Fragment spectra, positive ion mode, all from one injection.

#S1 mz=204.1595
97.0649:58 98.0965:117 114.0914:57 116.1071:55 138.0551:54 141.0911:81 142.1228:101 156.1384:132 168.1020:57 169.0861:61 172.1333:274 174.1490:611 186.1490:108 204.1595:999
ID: Composition C10H22NO3+; not identified further. RT 66 s.
Assigned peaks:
  97.0649 = C6H9O+
  98.0965 = C6H12N+
  114.0914 = C6H12NO+
  116.1071 = C6H14NO+
  141.0911 = C8H13O2+
  142.1228 = C8H16NO+
  156.1384 = C9H18NO+
  172.1333 = C9H18NO2+
  174.1490 = C9H20NO2+
  186.1490 = C10H20NO2+
  204.1595 = precursor

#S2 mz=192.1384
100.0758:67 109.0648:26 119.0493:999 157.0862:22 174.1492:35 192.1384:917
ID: Composition C12H18NO+; not identified further. Likely class: Benzene and substituted derivatives. RT 69 s.
Assigned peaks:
  100.0758 = C5H10NO+
  119.0493 = C8H7O+
  192.1384 = precursor

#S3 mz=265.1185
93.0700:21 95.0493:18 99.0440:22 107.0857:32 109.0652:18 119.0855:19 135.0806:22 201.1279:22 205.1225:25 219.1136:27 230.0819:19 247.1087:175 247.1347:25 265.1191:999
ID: Composition C13H17N2O4+; not identified further. RT 70 s.
Assigned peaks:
  93.0700 = C7H9+
  95.0493 = C6H7O+
  99.0440 = C5H7O2+
  107.0857 = C8H11+
  109.0652 = C7H9O+
  119.0855 = C9H11+
  135.0806 = C9H11O+
  219.1136 = C12H15N2O2+
  230.0819 = C13H12NO3+
  247.1087 = C13H15N2O3+
  265.1191 = precursor

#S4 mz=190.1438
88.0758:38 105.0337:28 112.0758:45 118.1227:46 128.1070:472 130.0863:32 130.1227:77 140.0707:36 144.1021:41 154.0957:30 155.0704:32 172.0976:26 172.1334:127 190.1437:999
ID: Ion C9H20NO3+, likely [M+H]+ of C9H19NO3; structure open. RT 72 s.
Assigned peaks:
  88.0758 = C4H10NO+
  112.0758 = C6H10NO+
  118.1227 = C6H16NO+
  128.1070 = C7H14NO+
  130.0863 = C6H12NO2+
  130.1227 = C7H16NO+
  144.1021 = C7H14NO2+
  172.1334 = C9H18NO2+
  190.1437 = precursor

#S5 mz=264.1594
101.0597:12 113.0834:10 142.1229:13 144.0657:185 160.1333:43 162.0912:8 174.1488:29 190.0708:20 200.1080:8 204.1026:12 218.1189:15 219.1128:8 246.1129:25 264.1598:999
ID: Composition C15H22NO3+; not identified further. RT 76 s.
Assigned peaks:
  101.0597 = C5H9O2+
  142.1229 = C8H16NO+
  144.0657 = C6H10NO3+
  160.1333 = C8H18NO2+
  162.0912 = C10H12NO+
  200.1080 = C13H14NO+
  204.1026 = C12H14NO2+
  264.1598 = precursor

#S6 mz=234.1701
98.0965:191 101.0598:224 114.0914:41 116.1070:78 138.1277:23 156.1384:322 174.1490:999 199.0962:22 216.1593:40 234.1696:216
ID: Composition C11H24NO4+; not identified further. Likely class: Carboxylic acids and derivatives. RT 79 s.
Assigned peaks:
  98.0965 = C6H12N+
  101.0598 = C5H9O2+
  114.0914 = C6H12NO+
  116.1070 = C6H14NO+
  156.1384 = C9H18NO+
  174.1490 = C9H20NO2+
  216.1593 = C11H22NO3+
  234.1696 = precursor

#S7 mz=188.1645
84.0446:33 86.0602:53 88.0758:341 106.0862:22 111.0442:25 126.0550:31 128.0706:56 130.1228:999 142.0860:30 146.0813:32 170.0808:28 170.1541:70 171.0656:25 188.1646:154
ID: Ion C10H22NO2+, likely [M+H]+ of C10H21NO2; structure open. RT 80 s.
Assigned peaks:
  86.0602 = C4H8NO+
  88.0758 = C4H10NO+
  130.1228 = C7H16NO+
  170.1541 = C10H20NO+
  188.1646 = precursor

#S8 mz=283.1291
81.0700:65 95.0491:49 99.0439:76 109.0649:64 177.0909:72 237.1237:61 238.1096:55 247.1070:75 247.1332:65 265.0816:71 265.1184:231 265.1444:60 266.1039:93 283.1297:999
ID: Composition C13H19N2O5+; not identified further. RT 81 s.
Assigned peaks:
  81.0700 = C6H9+
  95.0491 = C6H7O+
  99.0439 = C5H7O2+
  109.0649 = C7H9O+
  177.0909 = C11H13O2+
  237.1237 = C12H17N2O3+
  247.1070 = C13H15N2O3+
  265.1184 = C13H17N2O4+
  283.1297 = precursor

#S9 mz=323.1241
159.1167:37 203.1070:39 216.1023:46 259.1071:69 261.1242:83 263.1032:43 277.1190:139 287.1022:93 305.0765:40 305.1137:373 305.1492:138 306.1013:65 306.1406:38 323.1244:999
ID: Composition C15H19N2O6+; not identified further. RT 82 s.
Assigned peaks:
  159.1167 = C12H15+
  203.1070 = C13H15O2+
  216.1023 = C13H14NO2+
  259.1071 = C14H15N2O3+
  261.1242 = C14H17N2O3+
  263.1032 = C13H15N2O4+
  277.1190 = C14H17N2O4+
  287.1022 = C15H15N2O4+
  305.1137 = C15H17N2O5+
  323.1244 = precursor

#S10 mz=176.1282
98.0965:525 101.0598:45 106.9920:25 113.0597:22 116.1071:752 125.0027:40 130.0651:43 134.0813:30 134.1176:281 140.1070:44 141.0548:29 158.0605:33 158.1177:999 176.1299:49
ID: Ion C8H18NO3+, likely [M+H]+ of C8H17NO3; structure open. RT 84 s.
Assigned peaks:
  98.0965 = C6H12N+
  101.0598 = C5H9O2+
  116.1071 = C6H14NO+
  134.1176 = C6H16NO2+
  140.1070 = C8H14NO+
  158.1177 = C8H16NO2+
  176.1299 = precursor
Candidates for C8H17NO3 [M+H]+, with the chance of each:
  N,N-bis(2-hydroxypropyl)acetamide, CC(=O)N(CC(C)O)CC(C)O (12%)
  not listed (88%)

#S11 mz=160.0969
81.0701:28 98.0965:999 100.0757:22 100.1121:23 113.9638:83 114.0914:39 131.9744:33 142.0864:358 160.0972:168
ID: Ion C7H14NO3+, likely [M+H]+ of C7H13NO3; structure open. RT 85 s.
Assigned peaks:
  98.0965 = C6H12N+
  142.0864 = C7H12NO2+
  160.0972 = precursor
Candidates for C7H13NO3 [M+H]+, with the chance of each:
  7-amino-3-oxoheptanoic acid, NCCCCC(=O)CC(=O)O (10%)
  not listed (90%)

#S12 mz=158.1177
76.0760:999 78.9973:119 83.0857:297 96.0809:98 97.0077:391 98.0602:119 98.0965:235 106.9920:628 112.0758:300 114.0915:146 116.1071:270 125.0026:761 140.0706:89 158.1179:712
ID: Composition C8H16NO2+; not identified further. RT 89 s.
Assigned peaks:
  76.0760 = C3H10NO+
  83.0857 = C6H11+
  96.0809 = C6H10N+
  98.0602 = C5H8NO+
  98.0965 = C6H12N+
  112.0758 = C6H10NO+
  114.0915 = C6H12NO+
  116.1071 = C6H14NO+
  158.1179 = precursor

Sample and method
Source given for the study: environmental samples
Instrument: Q Exactive
Study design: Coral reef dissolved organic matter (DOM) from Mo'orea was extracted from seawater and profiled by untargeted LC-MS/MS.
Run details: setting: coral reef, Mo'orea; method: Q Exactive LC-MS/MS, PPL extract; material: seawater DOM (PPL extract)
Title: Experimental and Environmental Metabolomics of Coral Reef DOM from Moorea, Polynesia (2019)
